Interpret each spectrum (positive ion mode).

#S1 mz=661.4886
m/z 67.0547 intensiteit 20 "C5H7+" | m/z 81.0700 intensiteit 9 "C6H9+" | m/z 109.1013 intensiteit 45 "C8H13+" | m/z 149.1328 intensiteit 9 "C11H17+" | m/z 155.1068 intensiteit 100 "C9H15O2+" |
m/z 173.1175 intensiteit 95 "C9H17O3+" | m/z 195.1382 intensiteit 26 "C12H19O2+" | m/z 213.1488 intensiteit 11 "C12H21O3+" | m/z 277.2165 intensiteit 40 "C18H29O2+" | m/z 295.2271 intensiteit 30 "C18H31O3+"
-> Ion formula C36H69O10+; adduct and structure open. Retention 8.3 min.

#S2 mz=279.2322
m/z 67.0547 intensiteit 48 "C5H7+" | m/z 71.0859 intensiteit 25 "C5H11+" | m/z 81.0701 intensiteit 67 "C6H9+ loss of C12H22O2" | m/z 85.1014 intensiteit 24 "C6H13+ loss of C12H18O2" | m/z 95.0857 intensiteit 61 "C7H11+ loss of C11H20O2" |
m/z 99.0807 intensiteit 16 "C6H11O+ loss of C12H20O" | m/z 109.1014 intensiteit 24 "C8H13+ loss of C10H18O2" | m/z 113.0963 intensiteit 17 "C7H13O+ loss of C11H18O" | m/z 147.1170 intensiteit 17 "C11H15+ loss of C7H16O2" | m/z 279.2322 intensiteit 100 "C18H31O2+ precursor"
-> Ion formula C18H31O2+; adduct and structure open. Class: Fatty Acyls. Retention 10.4 min.

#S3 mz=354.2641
m/z 100.1122 intensiteit 96 "C6H14N+" | m/z 142.1231 intensiteit 26 "C8H16NO+" | m/z 154.1229 intensiteit 100 "C9H16NO+" | m/z 172.1335 intensiteit 62 "C9H18NO2+ loss of C11H18O2" | m/z 196.1336 intensiteit 56 "C11H18NO2+ loss of C9H18O2" |
m/z 214.1440 intensiteit 18 "C11H20NO3+ loss of C9H16O" | m/z 277.2167 intensiteit 17 "C18H29O2+ loss of C2H7NO2" | m/z 294.2432 intensiteit 26 "C18H32NO2+ loss of C2H4O2" | m/z 336.2532 intensiteit 14 "C20H34NO3+ loss of H2O" | m/z 354.2644 intensiteit 35 "C20H36NO4+ precursor"
-> Ion formula C20H36NO4+; adduct and structure open. Retention 10.4 min.

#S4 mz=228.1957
m/z 67.0547 intensiteit 26 "C5H7+ loss of C8H19NO2" | m/z 81.0701 intensiteit 43 "C6H9+ loss of C7H17NO2" | m/z 83.0858 intensiteit 41 "C6H11+ loss of C7H15NO2" | m/z 95.0856 intensiteit 100 "C7H11+ loss of C6H15NO2" | m/z 97.1013 intensiteit 31 "C7H13+ loss of C6H13NO2" |
m/z 109.1013 intensiteit 65 "C8H13+ loss of C5H13NO2" | m/z 133.1013 intensiteit 24 "C10H13+ loss of C3H13NO2" | m/z 163.9405 intensiteit 39 | m/z 175.1484 intensiteit 79 "C13H19+ loss of 2 H2O + NH3" | m/z 193.1589 intensiteit 33 "C13H21O+ loss of H2O + NH3"
-> Ion formula C13H26NO2+; adduct and structure open. Class: Fatty Acyls. Retention 8.5 min.

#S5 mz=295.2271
m/z 67.0547 intensiteit 50 "C5H7+" | m/z 71.0859 intensiteit 37 "C5H11+" | m/z 81.0702 intensiteit 42 "C6H9+" | m/z 93.0701 intensiteit 32 "C7H9+" | m/z 95.0857 intensiteit 32 "C7H11+" |
m/z 97.1014 intensiteit 33 "C7H13+ loss of C11H18O3" | m/z 107.0856 intensiteit 28 "C8H11+ loss of C10H20O3" | m/z 125.0962 intensiteit 42 "C8H13O+ loss of C10H18O2" | m/z 277.2167 intensiteit 100 "C18H29O2+ loss of H2O" | m/z 295.2267 intensiteit 48 "C18H31O3+ precursor"
-> Ion formula C18H31O3+; adduct and structure open. Retention 10.6 min.

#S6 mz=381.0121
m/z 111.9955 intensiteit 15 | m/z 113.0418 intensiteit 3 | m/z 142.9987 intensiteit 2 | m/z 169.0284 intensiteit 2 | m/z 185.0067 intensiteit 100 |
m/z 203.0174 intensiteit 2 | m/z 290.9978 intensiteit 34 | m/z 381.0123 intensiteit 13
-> Not annotated. Retention 10.2 min.

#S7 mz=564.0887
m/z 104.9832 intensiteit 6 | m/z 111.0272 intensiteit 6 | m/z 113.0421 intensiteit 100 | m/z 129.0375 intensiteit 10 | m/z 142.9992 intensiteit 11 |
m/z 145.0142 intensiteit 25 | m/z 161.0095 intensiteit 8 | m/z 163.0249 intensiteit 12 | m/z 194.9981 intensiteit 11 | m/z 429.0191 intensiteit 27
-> Unassigned. Retention 10.4 min.

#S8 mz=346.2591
m/z 81.0337 intensiteit 15 "C5H5O+" | m/z 83.0858 intensiteit 18 "C6H11+" | m/z 125.0963 intensiteit 16 "C8H13O+" | m/z 157.1225 intensiteit 25 "C9H17O2+ loss of C9H19NO3" | m/z 163.1120 intensiteit 18 "C11H15O+ loss of C7H21NO4" |
m/z 193.1225 intensiteit 38 | m/z 211.1331 intensiteit 91 | m/z 275.2008 intensiteit 15 "C18H27O2+ loss of H9NO3" | m/z 293.2115 intensiteit 100 "C18H29O3+ loss of 2 H2O + NH3" | m/z 311.2221 intensiteit 27 "C18H31O4+ loss of H2O + NH3"
-> C18H36NO5+; most likely C18H32O5 as [M+NH4]+. No structure assigned. Retention 8.7 min.

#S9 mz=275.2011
m/z 73.0111 intensiteit 13 | m/z 81.0701 intensiteit 8 "C6H9+ loss of C12H18O2" | m/z 91.0542 intensiteit 8 "C7H7+ loss of C11H20O2" | m/z 105.0701 intensiteit 15 "C8H9+ loss of C10H18O2" | m/z 119.0858 intensiteit 13 "C9H11+ loss of C9H16O2" |
m/z 133.1015 intensiteit 15 "C10H13+ loss of C8H14O2" | m/z 147.1169 intensiteit 17 "C11H15+ loss of C7H12O2" | m/z 177.1272 intensiteit 9 "C12H17O+ loss of C6H10O" | m/z 257.1904 intensiteit 10 "C18H25O+ loss of H2O" | m/z 275.2009 intensiteit 100 "C18H27O2+ precursor"
-> Ion formula C18H27O2+; adduct and structure open. Class: Fatty Acyls. Retention 9.5 min.

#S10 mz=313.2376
m/z 67.0547 intensiteit 19 "C5H7+" | m/z 71.0859 intensiteit 19 "C5H11+" | m/z 97.1013 intensiteit 20 "C7H13+" | m/z 109.1014 intensiteit 19 "C8H13+" | m/z 125.0963 intensiteit 23 "C8H13O+ loss of C10H20O3" |
m/z 141.1275 intensiteit 56 "C9H17O+ loss of C9H16O3" | m/z 169.1225 intensiteit 25 "C10H17O2+ loss of C8H16O2" | m/z 189.1124 intensiteit 24 "C9H17O4+ loss of C9H16" | m/z 277.2167 intensiteit 63 "C18H29O2+ loss of 2 H2O" | m/z 295.2272 intensiteit 100 "C18H31O3+ loss of H2O"
-> Ion formula C18H33O4+; adduct and structure open. Retention 9.0 min.

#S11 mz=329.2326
m/z 81.0337 intensiteit 26 "C5H5O+" | m/z 83.0857 intensiteit 34 "C6H11+" | m/z 95.0493 intensiteit 26 "C6H7O+" | m/z 97.1013 intensiteit 31 "C7H13+" | m/z 125.0962 intensiteit 33 "C8H13O+" |
m/z 163.1119 intensiteit 36 "C11H15O+ loss of C7H18O4" | m/z 193.1225 intensiteit 44 | m/z 211.1330 intensiteit 59 "C12H19O3+ loss of C6H14O2" | m/z 275.2009 intensiteit 18 "C18H27O2+ loss of 3 H2O" | m/z 293.2114 intensiteit 100 "C18H29O3+ loss of 2 H2O"
-> C18H33O5+; most likely C18H32O5 as [M+H]+. No structure assigned. Retention 8.7 min.

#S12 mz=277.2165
m/z 67.0547 intensiteit 16 "C5H7+" | m/z 79.0545 intensiteit 17 "C6H7+ loss of C12H22O2" | m/z 81.0702 intensiteit 19 "C6H9+ loss of C12H20O2" | m/z 93.0700 intensiteit 33 "C7H9+ loss of C11H20O2" | m/z 95.0857 intensiteit 16 "C7H11+ loss of C11H18O2" |
m/z 107.0856 intensiteit 20 "C8H11+ loss of C10H18O2" | m/z 121.1013 intensiteit 17 "C9H13+ loss of C9H16O2" | m/z 135.1169 intensiteit 20 "C10H15+ loss of C8H14O2" | m/z 149.1327 intensiteit 14 "C11H17+ loss of C7H12O2" | m/z 277.2166 intensiteit 100 "C18H29O2+ precursor"
-> Ion formula C18H29O2+; adduct and structure open. Retention 8.2 min.

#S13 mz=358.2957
m/z 62.0606 intensiteit 100 "C2H8NO+" | m/z 67.0548 intensiteit 7 "C5H7+" | m/z 81.0702 intensiteit 7 "C6H9+" | m/z 95.0857 intensiteit 7 "C7H11+" | m/z 113.0422 intensiteit 10 |
m/z 131.0525 intensiteit 11 | m/z 240.1966 intensiteit 5 "C14H26NO2+ loss of C6H14O2" | m/z 322.2745 intensiteit 82 "C20H36NO2+ loss of 2 H2O" | m/z 323.2593 intensiteit 7 "C20H35O3+ loss of H2O + NH3" | m/z 340.2859 intensiteit 20 "C20H38NO3+ loss of H2O"
-> Ion formula C20H40NO4+; adduct and structure open. Class: Organonitrogen compounds. Retention 9.0 min.

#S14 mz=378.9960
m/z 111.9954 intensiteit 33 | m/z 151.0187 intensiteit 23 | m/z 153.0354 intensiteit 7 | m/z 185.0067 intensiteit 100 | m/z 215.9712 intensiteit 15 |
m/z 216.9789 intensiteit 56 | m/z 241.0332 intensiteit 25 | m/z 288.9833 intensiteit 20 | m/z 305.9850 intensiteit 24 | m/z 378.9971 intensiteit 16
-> No confident match or formula. Retention 9.9 min.

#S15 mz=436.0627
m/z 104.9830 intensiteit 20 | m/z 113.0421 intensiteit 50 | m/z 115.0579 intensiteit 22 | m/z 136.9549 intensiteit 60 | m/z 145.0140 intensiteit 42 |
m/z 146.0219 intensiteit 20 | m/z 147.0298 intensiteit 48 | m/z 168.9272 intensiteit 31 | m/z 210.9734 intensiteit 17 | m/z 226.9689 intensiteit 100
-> Unassigned. Retention 9.2 min.

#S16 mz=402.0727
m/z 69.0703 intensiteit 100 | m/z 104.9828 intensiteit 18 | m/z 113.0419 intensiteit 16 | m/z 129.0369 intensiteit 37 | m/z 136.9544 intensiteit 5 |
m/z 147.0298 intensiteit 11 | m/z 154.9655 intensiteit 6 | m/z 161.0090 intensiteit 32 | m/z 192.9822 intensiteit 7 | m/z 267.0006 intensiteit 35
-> No annotation. Retention 10.6 min.

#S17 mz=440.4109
m/z 57.0704 intensiteit 5 "C4H9+" | m/z 62.0605 intensiteit 13 "C2H8NO+" | m/z 85.0648 intensiteit 7 "C5H9O+" | m/z 102.0914 intensiteit 13 "C5H12NO+" | m/z 113.0420 intensiteit 6 |
m/z 123.1172 intensiteit 7 "C9H15+" | m/z 283.2636 intensiteit 58 "C18H35O2+ loss of C9H19NO" | m/z 300.2905 intensiteit 12 "C18H38NO2+ loss of C9H16O" | m/z 340.3217 intensiteit 85 "C21H42NO2+ loss of C6H12O" | m/z 440.4107 intensiteit 100 "C27H54NO3+ precursor"
-> C27H54NO3+; most likely C27H53NO3 as [M+H]+. No structure assigned. Class: Fatty Acyls. Retention 10.6 min.
Ranked candidates for C27H53NO3 [M+H]+: CCCCCCCCCCCCCCCC(=O)OCCN1C(C)(C)CC(O)CC1(C)C (in silico): 0.20; other: 0.80

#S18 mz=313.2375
m/z 67.0547 intensiteit 61 "C5H7+" | m/z 69.0339 intensiteit 62 | m/z 93.0700 intensiteit 50 "C7H9+" | m/z 109.1013 intensiteit 100 "C8H13+" | m/z 141.1276 intensiteit 89 "C9H17O+ loss of C9H16O3" |
m/z 149.1328 intensiteit 58 "C11H17+ loss of C7H16O4" | m/z 155.1067 intensiteit 54 "C9H15O2+ loss of C9H18O2" | m/z 173.1177 intensiteit 88 | m/z 195.1384 intensiteit 76 | m/z 277.2165 intensiteit 94 "C18H29O2+ loss of 2 H2O"
-> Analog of FA 18:3;O; mass difference +18.0106, +H2O. Ion formula C18H33O4+. The formula is firmer than the structure. Retention 10.1 min.

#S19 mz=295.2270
m/z 55.0184 intensiteit 26 "C3H3O+" | m/z 67.0547 intensiteit 25 "C5H7+" | m/z 81.0701 intensiteit 29 "C6H9+" | m/z 83.0858 intensiteit 27 "C6H11+" | m/z 93.0700 intensiteit 24 "C7H9+" |
m/z 111.0806 intensiteit 83 "C7H11O+ loss of C11H20O2" | m/z 133.1014 intensiteit 32 "C10H13+ loss of C8H18O3" | m/z 165.1277 intensiteit 30 "C11H17O+ loss of C7H14O2" | m/z 277.2166 intensiteit 100 "C18H29O2+ loss of H2O" | m/z 295.2272 intensiteit 41 "C18H31O3+ precursor"
-> Ion formula C18H31O3+; adduct and structure open. Retention 8.5 min.

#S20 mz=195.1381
m/z 67.0547 intensiteit 60 "C5H7+ loss of C7H12O2" | m/z 81.0701 intensiteit 100 "C6H9+ loss of C6H10O2" | m/z 93.0700 intensiteit 61 "C7H9+ loss of C5H10O2" | m/z 95.0856 intensiteit 35 "C7H11+ loss of C5H8O2" | m/z 107.0857 intensiteit 31 "C8H11+ loss of C4H8O2" |
m/z 133.1013 intensiteit 44 "C10H13+ loss of C2H6O2" | m/z 135.1169 intensiteit 50 "C10H15+ loss of C2H4O2" | m/z 149.1327 intensiteit 42 "C11H17+ loss of CH2O2" | m/z 159.1170 intensiteit 32 "C12H15+ loss of 2 H2O" | m/z 195.1381 intensiteit 48 "C12H19O2+ precursor"
-> Ion formula C12H19O2+; adduct and structure open. Retention 8.2 min.

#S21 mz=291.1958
m/z 81.0701 intensiteit 31 "C6H9+" | m/z 107.0858 intensiteit 22 "C8H11+ loss of C10H16O3" | m/z 109.0650 intensiteit 28 "C7H9O+ loss of C11H18O2" | m/z 119.0859 intensiteit 29 "C9H11+ loss of C9H16O3" | m/z 131.0858 intensiteit 28 "C10H11+ loss of C8H16O3" |
m/z 135.0807 intensiteit 45 "C9H11O+ loss of C9H16O2" | m/z 145.1014 intensiteit 32 "C11H13+ loss of C7H14O3" | m/z 147.0808 intensiteit 29 "C10H11O+ loss of C8H16O2" | m/z 273.1854 intensiteit 64 "C18H25O2+ loss of H2O" | m/z 291.1961 intensiteit 100 "C18H27O3+ precursor"
-> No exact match. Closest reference: FA 18:2;O3 ([M+H-2H2O]+ 293.2111), shifted by -2.0157 (-H2). Ion formula C18H27O3+. Treat the relationship as a lead only. Retention 9.2 min.

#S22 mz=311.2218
m/z 67.0546 intensiteit 17 "C5H7+" | m/z 71.0859 intensiteit 38 "C5H11+" | m/z 95.0856 intensiteit 20 "C7H11+" | m/z 99.0806 intensiteit 29 "C6H11O+" | m/z 109.1013 intensiteit 26 "C8H13+" |
m/z 113.0420 intensiteit 29 | m/z 139.1118 intensiteit 36 "C9H15O+ loss of C9H16O3" | m/z 151.1119 intensiteit 28 "C10H15O+ loss of C8H16O3" | m/z 275.2009 intensiteit 28 "C18H27O2+ loss of 2 H2O" | m/z 293.2114 intensiteit 100 "C18H29O3+ loss of H2O"
-> Ion formula C18H31O4+; adduct and structure open. Retention 8.9 min.

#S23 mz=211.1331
m/z 81.0338 intensiteit 100 "C5H5O+ loss of C7H14O2" | m/z 81.0701 intensiteit 21 "C6H9+ loss of C6H10O3" | m/z 83.0494 intensiteit 30 "C5H7O+ loss of C7H12O2" | m/z 83.0858 intensiteit 52 "C6H11+ loss of C6H8O3" | m/z 95.0493 intensiteit 39 "C6H7O+ loss of C6H12O2" |
m/z 147.1169 intensiteit 23 "C11H15+ loss of CH2O2 + H2O" | m/z 157.1014 intensiteit 25 "C12H13+ loss of 3 H2O" | m/z 175.1119 intensiteit 29 "C12H15O+ loss of 2 H2O" | m/z 193.1225 intensiteit 67 "C12H17O2+ loss of H2O" | m/z 211.1330 intensiteit 34 "C12H19O3+ precursor"
-> Ion formula C12H19O3+; adduct and structure open. Retention 8.7 min.

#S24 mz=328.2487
m/z 79.0545 intensiteit 63 "C6H7+" | m/z 81.0702 intensiteit 79 "C6H9+" | m/z 93.0700 intensiteit 100 "C7H9+" | m/z 95.0856 intensiteit 73 "C7H11+" | m/z 97.0649 intensiteit 70 "C6H9O+" |
m/z 105.0700 intensiteit 88 "C8H9+" | m/z 107.0857 intensiteit 62 "C8H11+" | m/z 119.0856 intensiteit 86 "C9H11+" | m/z 133.1013 intensiteit 83 "C10H13+ loss of C8H21NO4" | m/z 275.2008 intensiteit 97 "C18H27O2+ loss of 2 H2O + NH3"
-> Ion formula C18H34NO4+; adduct and structure open. Retention 10.1 min.

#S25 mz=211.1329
m/z 81.0702 intensiteit 58 "C6H9+ loss of C6H10O3" | m/z 91.0544 intensiteit 62 "C7H7+ loss of C5H12O3" | m/z 95.0493 intensiteit 100 "C6H7O+ loss of C6H12O2" | m/z 105.0700 intensiteit 45 "C8H9+ loss of C4H10O3" | m/z 107.0857 intensiteit 53 "C8H11+ loss of C4H8O3" |
m/z 133.1013 intensiteit 63 "C10H13+ loss of C2H6O3" | m/z 147.1171 intensiteit 55 "C11H15+ loss of CH2O2 + H2O" | m/z 151.1119 intensiteit 47 "C10H15O+ loss of C2H4O2" | m/z 175.1119 intensiteit 52 "C12H15O+ loss of 2 H2O" | m/z 193.1224 intensiteit 52 "C12H17O2+ loss of H2O"
-> Ion formula C12H19O3+; adduct and structure open. Retention 9.3 min.

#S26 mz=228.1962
m/z 67.0547 intensiteit 29 "C5H7+ loss of C8H19NO2" | m/z 81.0702 intensiteit 41 "C6H9+ loss of C7H17NO2" | m/z 83.0858 intensiteit 40 "C6H11+ loss of C7H15NO2" | m/z 95.0857 intensiteit 100 "C7H11+ loss of C6H15NO2" | m/z 97.1013 intensiteit 32 "C7H13+ loss of C6H13NO2" |
m/z 109.1013 intensiteit 66 "C8H13+ loss of C5H13NO2" | m/z 133.1013 intensiteit 22 "C10H13+ loss of C3H13NO2" | m/z 163.9405 intensiteit 38 | m/z 175.1484 intensiteit 79 "C13H19+ loss of 2 H2O + NH3" | m/z 193.1590 intensiteit 36 "C13H21O+ loss of H2O + NH3"
-> Ion formula C13H26NO2+; adduct and structure open. Class: Fatty Acyls. Retention 9.8 min.

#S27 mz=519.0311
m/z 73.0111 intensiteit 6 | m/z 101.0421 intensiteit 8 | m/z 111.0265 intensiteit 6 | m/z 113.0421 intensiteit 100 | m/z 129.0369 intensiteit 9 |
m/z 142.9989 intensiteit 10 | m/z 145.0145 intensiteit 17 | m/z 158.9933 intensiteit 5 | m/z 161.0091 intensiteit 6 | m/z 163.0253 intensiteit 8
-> Unknown. Retention 10.4 min.

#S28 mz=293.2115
m/z 55.0548 intensiteit 6 "C4H7+" | m/z 81.0702 intensiteit 7 "C6H9+" | m/z 83.0858 intensiteit 6 "C6H11+" | m/z 95.0493 intensiteit 30 "C6H7O+ loss of C12H22O2" | m/z 149.0964 intensiteit 9 "C10H13O+ loss of C8H16O2" |
m/z 153.0913 intensiteit 6 "C9H13O2+ loss of C9H16O" | m/z 163.1120 intensiteit 18 "C11H15O+ loss of C7H14O2" | m/z 223.1333 intensiteit 15 "C13H19O3+ loss of C5H10" | m/z 275.2010 intensiteit 13 "C18H27O2+ loss of H2O" | m/z 293.2115 intensiteit 100 "C18H29O3+ precursor"
-> Ion formula C18H29O3+; adduct and structure open. Retention 8.7 min.

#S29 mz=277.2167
m/z 67.0547 intensiteit 17 "C5H7+" | m/z 79.0544 intensiteit 15 "C6H7+ loss of C12H22O2" | m/z 81.0701 intensiteit 17 "C6H9+ loss of C12H20O2" | m/z 93.0699 intensiteit 29 "C7H9+ loss of C11H20O2" | m/z 95.0857 intensiteit 15 "C7H11+ loss of C11H18O2" |
m/z 107.0855 intensiteit 25 "C8H11+ loss of C10H18O2" | m/z 121.1014 intensiteit 17 "C9H13+ loss of C9H16O2" | m/z 135.1168 intensiteit 25 "C10H15+ loss of C8H14O2" | m/z 149.1327 intensiteit 21 "C11H17+ loss of C7H12O2" | m/z 277.2166 intensiteit 100 "C18H29O2+ precursor"
-> Ion formula C18H29O2+; adduct and structure open. Retention 9.3 min.

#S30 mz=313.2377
m/z 71.0860 intensiteit 40 "C5H11+" | m/z 81.0702 intensiteit 36 "C6H9+" | m/z 83.0858 intensiteit 28 "C6H11+" | m/z 95.0857 intensiteit 26 "C7H11+" | m/z 99.0807 intensiteit 28 "C6H11O+" |
m/z 111.0806 intensiteit 45 "C7H11O+" | m/z 147.1169 intensiteit 27 "C11H15+ loss of C7H18O4" | m/z 165.1277 intensiteit 29 "C11H17O+ loss of C7H16O3" | m/z 277.2166 intensiteit 100 "C18H29O2+ loss of 2 H2O" | m/z 295.2272 intensiteit 36 "C18H31O3+ loss of H2O"
-> Ion formula C18H33O4+; adduct and structure open. Retention 8.6 min.

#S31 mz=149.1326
m/z 67.0547 intensiteit 20 "C5H7+ loss of C6H10" | m/z 69.0703 intensiteit 6 "C5H9+ loss of C6H8" | m/z 79.0545 intensiteit 14 "C6H7+ loss of C5H10" | m/z 81.0702 intensiteit 43 "C6H9+ loss of C5H8" | m/z 91.0544 intensiteit 3 "C7H7+ loss of C4H10" |
m/z 93.0701 intensiteit 38 "C7H9+ loss of C4H8" | m/z 95.0857 intensiteit 5 "C7H11+ loss of C4H6" | m/z 107.0857 intensiteit 35 "C8H11+ loss of C3H6" | m/z 121.1013 intensiteit 14 "C9H13+ loss of C2H4" | m/z 149.1327 intensiteit 100 "C11H17+ precursor"
-> Ion formula C11H17+; adduct and structure open. Retention 8.7 min.

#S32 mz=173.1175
m/z 67.0547 intensiteit 71 "C5H7+ loss of C4H10O3" | m/z 81.0702 intensiteit 9 "C6H9+ loss of C3H8O3" | m/z 83.0858 intensiteit 6 "C6H11+ loss of C3H6O3" | m/z 86.0967 intensiteit 19 | m/z 109.1014 intensiteit 100 "C8H13+ loss of CH2O2 + H2O" |
m/z 119.0856 intensiteit 7 "C9H11+ loss of 3 H2O" | m/z 122.0194 intensiteit 13 | m/z 132.0038 intensiteit 9 | m/z 150.0144 intensiteit 21 | m/z 173.1181 intensiteit 12 "C9H17O3+ precursor"
-> Precursor ion composition C9H17O3+; no structure assigned. Retention 10.5 min.

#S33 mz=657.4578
m/z 83.0858 intensiteit 13 "C6H11+" | m/z 95.0493 intensiteit 11 "C6H7O+" | m/z 139.1120 intensiteit 18 "C9H15O+" | m/z 157.1226 intensiteit 43 "C9H17O2+" | m/z 163.1120 intensiteit 12 "C11H15O+" |
m/z 193.1226 intensiteit 29 "C12H17O2+" | m/z 211.1332 intensiteit 81 "C12H19O3+" | m/z 275.2008 intensiteit 11 "C18H27O2+" | m/z 293.2115 intensiteit 100 "C18H29O3+" | m/z 311.2222 intensiteit 37 "C18H31O4+"
-> Ion formula C36H65O10+; adduct and structure open. Retention 8.7 min.

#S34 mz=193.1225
m/z 91.0544 intensiteit 15 "C7H7+ loss of C5H10O2" | m/z 93.0700 intensiteit 16 "C7H9+ loss of C5H8O2" | m/z 95.0492 intensiteit 21 "C6H7O+ loss of C6H10O" | m/z 107.0855 intensiteit 16 "C8H11+ loss of C4H6O2" | m/z 133.1013 intensiteit 26 "C10H13+ loss of C2H4O2" |
m/z 135.0806 intensiteit 18 "C9H11O+ loss of C3H6O" | m/z 147.1168 intensiteit 23 "C11H15+ loss of CH2O2" | m/z 151.1120 intensiteit 18 "C10H15O+ loss of C2H2O" | m/z 175.1119 intensiteit 21 "C12H15O+ loss of H2O" | m/z 193.1225 intensiteit 100 "C12H17O2+ precursor"
-> Ion formula C12H17O2+; adduct and structure open. Retention 9.3 min.

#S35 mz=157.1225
m/z 55.0548 intensiteit 38 "C4H7+ loss of C5H10O2" | m/z 69.0703 intensiteit 100 "C5H9+ loss of C4H8O2" | m/z 83.0494 intensiteit 55 "C5H7O+ loss of C4H10O" | m/z 93.0701 intensiteit 49 "C7H9+ loss of C2H8O2" | m/z 97.0650 intensiteit 27 "C6H9O+ loss of C3H8O" |
m/z 97.1014 intensiteit 42 "C7H13+ loss of C2H4O2" | m/z 115.9643 intensiteit 30 | m/z 121.1014 intensiteit 29 "C9H13+ loss of 2 H2O" | m/z 139.1119 intensiteit 63 "C9H15O+ loss of H2O" | m/z 157.1226 intensiteit 52 "C9H17O2+ precursor"
-> Ion formula C9H17O2+; adduct and structure open. Class: Lactones. Retention 8.7 min.

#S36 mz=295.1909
m/z 57.0704 intensiteit 34 "C4H9+" | m/z 67.0546 intensiteit 32 "C5H7+" | m/z 81.0701 intensiteit 33 "C6H9+" | m/z 85.0287 intensiteit 86 "C4H5O2+" | m/z 97.1013 intensiteit 25 "C7H13+ loss of C10H14O4" |
m/z 101.0234 intensiteit 43 "C4H5O3+ loss of C13H22O" | m/z 193.1225 intensiteit 27 "C12H17O2+ loss of C5H10O2" | m/z 221.1176 intensiteit 100 "C13H17O3+ loss of C4H10O" | m/z 277.2160 intensiteit 43 | m/z 295.1910 intensiteit 33 "C17H27O4+ precursor"
-> Ion formula C17H27O4+; adduct and structure open. Retention 10.2 min.

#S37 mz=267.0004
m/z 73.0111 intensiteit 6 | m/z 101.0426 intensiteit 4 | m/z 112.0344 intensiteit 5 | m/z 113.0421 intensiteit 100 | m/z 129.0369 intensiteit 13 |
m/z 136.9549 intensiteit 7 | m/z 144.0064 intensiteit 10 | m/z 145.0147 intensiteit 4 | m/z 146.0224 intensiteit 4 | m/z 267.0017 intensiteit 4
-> No confident match or formula. Retention 10.0 min.

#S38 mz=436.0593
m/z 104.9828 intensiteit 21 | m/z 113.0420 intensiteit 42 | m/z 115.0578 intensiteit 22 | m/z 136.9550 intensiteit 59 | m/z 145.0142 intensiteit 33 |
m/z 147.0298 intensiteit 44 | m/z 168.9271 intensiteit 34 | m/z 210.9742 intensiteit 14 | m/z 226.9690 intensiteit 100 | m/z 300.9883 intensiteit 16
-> No confident match or formula. Retention 9.4 min.

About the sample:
MS platform: Q Exactive
Extract: methanol-water 1:1
Material: Onions
Method: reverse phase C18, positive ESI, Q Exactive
Data set: Burger ingredients common human diet
